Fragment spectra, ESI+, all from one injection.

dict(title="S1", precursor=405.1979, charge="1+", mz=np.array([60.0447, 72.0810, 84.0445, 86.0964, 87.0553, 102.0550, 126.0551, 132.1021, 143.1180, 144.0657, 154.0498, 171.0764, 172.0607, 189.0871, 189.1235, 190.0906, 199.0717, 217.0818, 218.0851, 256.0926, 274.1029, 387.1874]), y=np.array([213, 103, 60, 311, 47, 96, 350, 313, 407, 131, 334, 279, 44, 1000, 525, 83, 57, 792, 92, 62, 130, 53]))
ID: Fragments: 217.0818 C8H13N2O5+, 189.1235 C8H17N2O3+, 189.0871 C7H13N2O4+, 154.0498 C7H8NO3+, 143.1180 C7H15N2O+, 126.0551 C6H8NO2+. Ion C16H29N4O8+, likely [M+H]+ of C16H28N4O8; structure open. Likely class: Polypeptides. RT = 1.2 min.
Structure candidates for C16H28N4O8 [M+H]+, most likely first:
  CC(C)CC(NC(=O)CNC(=O)C(CCC(=O)O)NC(=O)C(N)CO)C(=O)O (in silico): 0.07
  CCC(C)C(NC(=O)CNC(=O)C(CCC(=O)O)NC(=O)C(N)CO)C(=O)O (in silico): 0.03
  none of these: 0.90

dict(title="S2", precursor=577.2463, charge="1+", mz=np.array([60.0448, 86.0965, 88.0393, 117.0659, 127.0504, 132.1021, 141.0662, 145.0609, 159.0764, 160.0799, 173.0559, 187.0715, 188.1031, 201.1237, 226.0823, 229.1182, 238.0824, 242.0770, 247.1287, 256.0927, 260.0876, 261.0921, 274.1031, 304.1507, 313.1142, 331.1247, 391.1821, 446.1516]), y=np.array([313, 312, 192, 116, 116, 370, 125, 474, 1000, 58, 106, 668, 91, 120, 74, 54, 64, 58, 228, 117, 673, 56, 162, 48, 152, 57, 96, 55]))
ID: Peaks explained: 260.0876 C9H14N3O6+, 187.0715 C7H11N2O4+, 159.0764 C6H11N2O3+. Ion C22H37N6O12+, likely [M+H]+ of C22H36N6O12; structure open. RT = 1.3 min

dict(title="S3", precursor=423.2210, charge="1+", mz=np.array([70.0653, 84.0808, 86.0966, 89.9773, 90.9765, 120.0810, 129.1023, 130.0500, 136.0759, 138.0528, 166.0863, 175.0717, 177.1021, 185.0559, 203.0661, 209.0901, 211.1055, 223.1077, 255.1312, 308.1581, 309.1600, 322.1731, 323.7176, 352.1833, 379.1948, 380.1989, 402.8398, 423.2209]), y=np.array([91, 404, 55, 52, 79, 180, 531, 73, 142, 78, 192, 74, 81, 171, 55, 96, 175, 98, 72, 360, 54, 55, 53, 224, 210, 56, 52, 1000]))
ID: Peaks explained: 308.1581 C13H23N3NaO4+, 129.1023 C6H13N2O+, 84.0808 C5H10N+. Ion C18H32N4NaO6+, likely [M+Na]+ of C18H32N4O6; structure open. RT = 1.4 min

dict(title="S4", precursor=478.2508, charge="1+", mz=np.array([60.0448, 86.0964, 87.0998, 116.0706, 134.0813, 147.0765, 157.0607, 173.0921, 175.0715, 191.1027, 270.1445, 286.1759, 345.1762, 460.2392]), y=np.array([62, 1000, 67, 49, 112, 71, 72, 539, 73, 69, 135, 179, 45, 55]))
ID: Ion formula C19H36N5O9+; adduct and structure open. This ion alone may not settle the call. RT = 1.4 min

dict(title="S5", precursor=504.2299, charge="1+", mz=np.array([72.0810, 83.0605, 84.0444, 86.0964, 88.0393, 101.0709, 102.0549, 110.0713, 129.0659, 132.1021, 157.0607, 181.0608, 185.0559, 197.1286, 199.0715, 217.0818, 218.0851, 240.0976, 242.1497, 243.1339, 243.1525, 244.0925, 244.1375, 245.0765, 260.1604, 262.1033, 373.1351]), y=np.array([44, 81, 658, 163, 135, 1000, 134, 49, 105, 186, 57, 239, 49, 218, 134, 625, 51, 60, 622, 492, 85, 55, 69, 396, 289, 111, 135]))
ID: Main product ions: 242.1497 C11H20N3O3+, 217.0818 C8H13N2O5+, 101.0709 C4H9N2O+, 84.0444 C4H6NO+. Ion C20H34N5O10+, likely [M+H]+ of C20H33N5O10; structure open. RT = 1.4 min.
Structure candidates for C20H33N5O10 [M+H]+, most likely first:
  CC(C)CC(NC(=O)C(CCC(N)=O)NC(=O)C(CCC(=O)O)NC(=O)C(N)CC(=O)O)C(=O)O (in silico): 0.15
  CCC(C)C(NC(=O)C(CCC(N)=O)NC(=O)C(CCC(=O)O)NC(=O)C(N)CC(=O)O)C(=O)O (in silico): 0.03
  none of these: 0.82

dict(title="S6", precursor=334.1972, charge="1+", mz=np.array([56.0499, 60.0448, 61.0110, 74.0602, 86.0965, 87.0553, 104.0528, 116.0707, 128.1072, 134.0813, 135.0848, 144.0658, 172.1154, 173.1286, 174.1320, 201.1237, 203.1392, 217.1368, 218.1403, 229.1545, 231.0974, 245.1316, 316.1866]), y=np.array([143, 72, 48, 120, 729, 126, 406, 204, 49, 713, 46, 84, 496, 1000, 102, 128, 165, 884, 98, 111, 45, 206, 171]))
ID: Assigned ions: 173.1286 C8H17N2O2+, 134.0813 C5H12NO3+, 116.0707 C5H10NO2+, 86.0965 C5H12N+. Ion C14H28N3O6+, likely [M+H]+ of C14H27N3O6; structure open. RT = 1.5 min

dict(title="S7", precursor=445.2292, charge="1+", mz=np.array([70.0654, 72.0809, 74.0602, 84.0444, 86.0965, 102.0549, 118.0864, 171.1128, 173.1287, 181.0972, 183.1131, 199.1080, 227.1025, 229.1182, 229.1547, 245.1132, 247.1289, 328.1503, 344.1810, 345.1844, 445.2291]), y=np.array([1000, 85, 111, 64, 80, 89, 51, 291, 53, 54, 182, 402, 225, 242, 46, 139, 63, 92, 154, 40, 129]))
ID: Peaks explained: 199.1080 C9H15N2O3+, 171.1128 C8H15N2O2+, 70.0654 C4H8N+. Ion C19H33N4O8+, likely [M+H]+ of C19H32N4O8; structure open. RT = 1.6 min.
Structure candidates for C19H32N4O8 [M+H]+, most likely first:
  CC(C)C(NC(=O)C(CCC(=O)O)NC(=O)C1CCCN1C(=O)C(N)C(C)O)C(=O)O (in silico): 0.17
  none of these: 0.83

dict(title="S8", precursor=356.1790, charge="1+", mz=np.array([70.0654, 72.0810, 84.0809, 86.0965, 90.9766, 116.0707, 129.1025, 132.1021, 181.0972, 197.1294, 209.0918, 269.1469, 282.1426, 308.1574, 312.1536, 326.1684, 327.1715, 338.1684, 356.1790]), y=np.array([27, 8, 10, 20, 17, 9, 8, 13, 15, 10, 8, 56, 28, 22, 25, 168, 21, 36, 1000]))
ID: Assigned ions: 326.1684 C13H25N3NaO5+, 269.1469 C11H22N2NaO4+. Ion C14H27N3NaO6+, likely [M+Na]+ of C14H27N3O6; structure open. RT = 1.6 min

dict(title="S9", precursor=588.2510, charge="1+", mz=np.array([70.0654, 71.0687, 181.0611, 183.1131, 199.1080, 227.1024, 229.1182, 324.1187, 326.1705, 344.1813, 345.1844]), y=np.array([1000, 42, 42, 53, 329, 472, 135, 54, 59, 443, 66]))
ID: Peaks explained: 344.1813 C15H26N3O6+, 326.1705 C15H24N3O5+, 229.1182 C10H17N2O4+, 227.1024 C10H15N2O4+, 199.1080 C9H15N2O3+, 70.0654 C4H8N+. Ion C24H38N5O12+, likely [M+H]+ of C24H37N5O12; structure open. Likely class: Polypeptides. RT = 1.6 min.
Structure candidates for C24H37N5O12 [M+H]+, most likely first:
  CC(C)C(NC(=O)C(CCC(=O)O)NC(=O)C1CCCN1C(=O)C(CC(=O)O)NC(=O)C(N)CCC(=O)O)C(=O)O (in silico): 0.17
  none of these: 0.83

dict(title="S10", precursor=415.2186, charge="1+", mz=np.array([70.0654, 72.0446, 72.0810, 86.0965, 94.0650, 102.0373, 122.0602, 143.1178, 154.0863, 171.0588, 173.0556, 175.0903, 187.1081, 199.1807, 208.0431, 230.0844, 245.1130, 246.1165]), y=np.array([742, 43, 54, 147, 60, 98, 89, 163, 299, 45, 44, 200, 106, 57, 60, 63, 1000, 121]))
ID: Peaks explained: 245.1130 C10H17N2O5+, 187.1081 C8H15N2O3+, 154.0863 C8H12NO2+, 143.1178 C7H15N2O+, 86.0965 C5H12N+, 70.0654 C4H8N+. Ion C18H31N4O7+, likely [M+H]+ of C18H30N4O7; structure open. Likely class: Polypeptides. RT = 1.6 min

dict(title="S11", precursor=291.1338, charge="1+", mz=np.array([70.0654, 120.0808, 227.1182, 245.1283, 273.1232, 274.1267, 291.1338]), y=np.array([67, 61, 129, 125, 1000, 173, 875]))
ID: Peaks explained: 273.1232 C15H17N2O3+, 245.1283 C14H17N2O2+, 227.1182 C14H15N2O+, 120.0808 C8H10N+, 70.0654 C4H8N+. Ion C15H19N2O4+, likely [M+H]+ of C15H18N2O4; structure open. RT = 1.6 min

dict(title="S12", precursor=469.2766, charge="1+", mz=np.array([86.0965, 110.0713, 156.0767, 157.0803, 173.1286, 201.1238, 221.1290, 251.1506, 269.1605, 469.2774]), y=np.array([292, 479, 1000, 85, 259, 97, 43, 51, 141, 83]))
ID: Main product ions: 156.0767 C6H10N3O2+, 110.0713 C5H8N3+. Ion C21H37N6O6+, likely [M+H]+ of C21H36N6O6; structure open. Likely class: Polypeptides. RT = 1.7 min

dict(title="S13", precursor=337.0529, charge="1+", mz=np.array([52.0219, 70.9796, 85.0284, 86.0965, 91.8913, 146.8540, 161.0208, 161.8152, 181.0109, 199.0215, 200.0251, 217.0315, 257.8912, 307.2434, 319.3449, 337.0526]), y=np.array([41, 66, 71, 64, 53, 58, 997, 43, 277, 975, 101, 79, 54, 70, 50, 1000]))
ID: Fragment formulas: 199.0215 C6H8NaO6+, 161.0208 C7H6NaO3+. Ion C13H14NaO9+, likely [M+Na]+ of C13H14O9; structure open. RT = 1.7 min.
Structure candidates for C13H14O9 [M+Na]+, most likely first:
  O=C(OC1OC(C(=O)O)C(O)C(O)C1O)c1ccc(O)cc1: 0.06
  O=C(O)c1ccc(OC2OC(C(=O)O)C(O)C(O)C2O)cc1: 0.04
  1-Salicylate glucuronide, O=C(O)c1ccccc1OC1OC(C(=O)O)C(O)C(O)C1O: 0.04
  O=C(OC1OC(C(=O)O)C(O)C(O)C1O)c1cccc(O)c1: 0.03
  none of these: 0.83

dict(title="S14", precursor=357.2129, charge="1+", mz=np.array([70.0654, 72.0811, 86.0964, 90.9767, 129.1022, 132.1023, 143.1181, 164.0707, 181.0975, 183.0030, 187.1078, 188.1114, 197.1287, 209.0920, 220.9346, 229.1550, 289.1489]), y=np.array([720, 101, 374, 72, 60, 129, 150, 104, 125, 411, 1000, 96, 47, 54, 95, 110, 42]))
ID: Assigned ions: 187.1078 C8H15N2O3+, 70.0654 C4H8N+. Ion C16H29N4O5+, likely [M+H]+ of C16H28N4O5; structure open. RT = 1.7 min

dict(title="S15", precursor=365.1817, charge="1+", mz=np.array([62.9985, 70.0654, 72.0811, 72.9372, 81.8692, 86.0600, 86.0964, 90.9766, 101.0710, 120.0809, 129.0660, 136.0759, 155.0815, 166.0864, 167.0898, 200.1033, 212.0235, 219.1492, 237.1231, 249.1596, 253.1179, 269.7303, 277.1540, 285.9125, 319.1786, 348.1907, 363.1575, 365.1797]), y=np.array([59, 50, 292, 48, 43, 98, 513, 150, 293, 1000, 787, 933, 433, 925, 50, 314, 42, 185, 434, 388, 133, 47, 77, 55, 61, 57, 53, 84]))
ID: Peaks explained: 166.0864 C9H12NO2+, 136.0759 C8H10NO+, 129.0660 C5H9N2O2+, 120.0809 C8H10N+. Ion C17H25N4O5+, likely [M+H]+ of C17H24N4O5; structure open. RT = 1.8 min

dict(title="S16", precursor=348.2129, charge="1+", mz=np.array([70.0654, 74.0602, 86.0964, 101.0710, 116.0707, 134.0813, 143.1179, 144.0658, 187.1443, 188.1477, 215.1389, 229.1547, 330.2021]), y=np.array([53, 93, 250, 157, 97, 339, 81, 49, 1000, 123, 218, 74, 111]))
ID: Fragment formulas: 187.1443 C9H19N2O2+, 134.0813 C5H12NO3+. Ion C15H30N3O6+, likely [M+H]+ of C15H29N3O6; structure open. RT = 1.8 min

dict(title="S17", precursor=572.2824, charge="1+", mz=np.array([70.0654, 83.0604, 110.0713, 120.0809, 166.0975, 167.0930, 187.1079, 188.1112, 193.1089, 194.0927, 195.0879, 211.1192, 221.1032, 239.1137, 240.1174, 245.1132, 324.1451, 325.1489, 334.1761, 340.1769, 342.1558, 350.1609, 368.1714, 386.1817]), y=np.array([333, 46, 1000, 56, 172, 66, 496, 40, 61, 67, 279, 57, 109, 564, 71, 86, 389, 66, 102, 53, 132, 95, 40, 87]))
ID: Fragments: 239.1137 C10H15N4O3+, 195.0879 C8H11N4O2+, 187.1079 C8H15N2O3+, 166.0975 C8H12N3O+, 110.0713 C5H8N3+, 70.0654 C4H8N+. Ion C27H38N7O7+, likely [M+H]+ of C27H37N7O7; structure open. RT = 1.8 min.
Structure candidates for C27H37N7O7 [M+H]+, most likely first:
  CC(NC(=O)C1CCCN1C(=O)C(Cc1ccccc1)NC(=O)C(NC(=O)C(N)Cc1cnc[nH]1)C(C)O)C(=O)O (in silico): 0.21
  none of these: 0.79

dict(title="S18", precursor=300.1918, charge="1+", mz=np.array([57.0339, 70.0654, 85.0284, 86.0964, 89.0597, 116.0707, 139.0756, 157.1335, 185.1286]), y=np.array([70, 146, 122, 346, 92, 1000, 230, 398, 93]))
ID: Fragments: 157.1335 C8H17N2O+, 139.0756 C8H11O2+, 116.0707 C5H10NO2+, 86.0964 C5H12N+, 85.0284 C4H5O2+, 70.0654 C4H8N+. Ion C14H26N3O4+, likely [M+H]+ of C14H25N3O4; structure open. Likely class: Carboxylic acids and derivatives. RT = 1.8 min.
Structure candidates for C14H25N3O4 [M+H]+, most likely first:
  Ala-Ile-Pro, CCC(C)C(NC(=O)C(C)N)C(=O)N1CCCC1C(=O)O: 0.11
  Ala-Leu-Pro, CC(C)CC(NC(=O)C(C)N)C(=O)N1CCCC1C(=O)O: 0.09
  none of these: 0.80

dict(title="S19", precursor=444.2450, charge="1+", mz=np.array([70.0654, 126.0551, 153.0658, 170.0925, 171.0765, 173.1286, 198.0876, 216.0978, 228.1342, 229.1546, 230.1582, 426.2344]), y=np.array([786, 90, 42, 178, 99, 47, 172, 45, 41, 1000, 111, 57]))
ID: Fragment formulas: 229.1546 C11H21N2O3+, 198.0876 C8H12N3O3+, 170.0925 C7H12N3O2+, 70.0654 C4H8N+. Ion C19H34N5O7+, likely [M+H]+ of C19H33N5O7; structure open. Likely class: Polypeptides. RT = 1.9 min

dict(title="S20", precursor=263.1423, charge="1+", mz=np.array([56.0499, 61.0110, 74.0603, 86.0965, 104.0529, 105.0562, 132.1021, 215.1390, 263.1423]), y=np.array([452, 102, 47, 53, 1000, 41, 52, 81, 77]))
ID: Peaks explained: 104.0529 C4H10NS+, 61.0110 C2H5S+, 56.0499 C3H6N+. Ion C11H23N2O3S+, likely [M+H]+ of C11H22N2O3S; structure open. Likely class: Carboxylic acids and derivatives. RT = 1.9 min.
Structure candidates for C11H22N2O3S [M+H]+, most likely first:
  methionylisoleucine, CCC(C)C(NC(=O)C(N)CCSC)C(=O)O: 0.42
  Met-Leu, CSCCC(N)C(=O)NC(CC(C)C)C(=O)O: 0.17
  none of these: 0.41

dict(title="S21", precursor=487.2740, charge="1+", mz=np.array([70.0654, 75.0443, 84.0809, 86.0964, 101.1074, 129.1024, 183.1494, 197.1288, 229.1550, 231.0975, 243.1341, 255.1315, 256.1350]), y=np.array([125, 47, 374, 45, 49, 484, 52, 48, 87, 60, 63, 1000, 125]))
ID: Ion C20H40N4NaO8+, likely [2M+Na]+ of C10H20N2O4; structure open. This ion alone may not settle the call. RT = 1.9 min

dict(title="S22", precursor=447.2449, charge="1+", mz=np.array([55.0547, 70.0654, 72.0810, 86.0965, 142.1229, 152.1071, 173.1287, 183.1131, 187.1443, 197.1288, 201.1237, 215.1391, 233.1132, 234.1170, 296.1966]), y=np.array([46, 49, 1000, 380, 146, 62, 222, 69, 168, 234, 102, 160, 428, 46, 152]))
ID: Assigned ions: 233.1132 C9H17N2O5+, 197.1288 C10H17N2O2+, 86.0965 C5H12N+, 72.0810 C4H10N+. Ion C19H35N4O8+, likely [M+H]+ of C19H34N4O8; structure open. RT = 1.9 min.
Structure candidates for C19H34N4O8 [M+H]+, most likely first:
  CCC(C)C(N)C(=O)NC(C(=O)NC(C(=O)NC(CC(=O)O)C(=O)O)C(C)C)C(C)O (in silico): 0.14
  none of these: 0.86

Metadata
Sample origin: Homo sapiens
Mass spectrometer: Q Exactive
Study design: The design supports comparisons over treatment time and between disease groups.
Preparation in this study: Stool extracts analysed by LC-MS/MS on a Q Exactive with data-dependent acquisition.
Clinical group: Crohn's disease
Time: week 0
Material: feces
Data set: Untargeted Metabolomics Samples UCSD
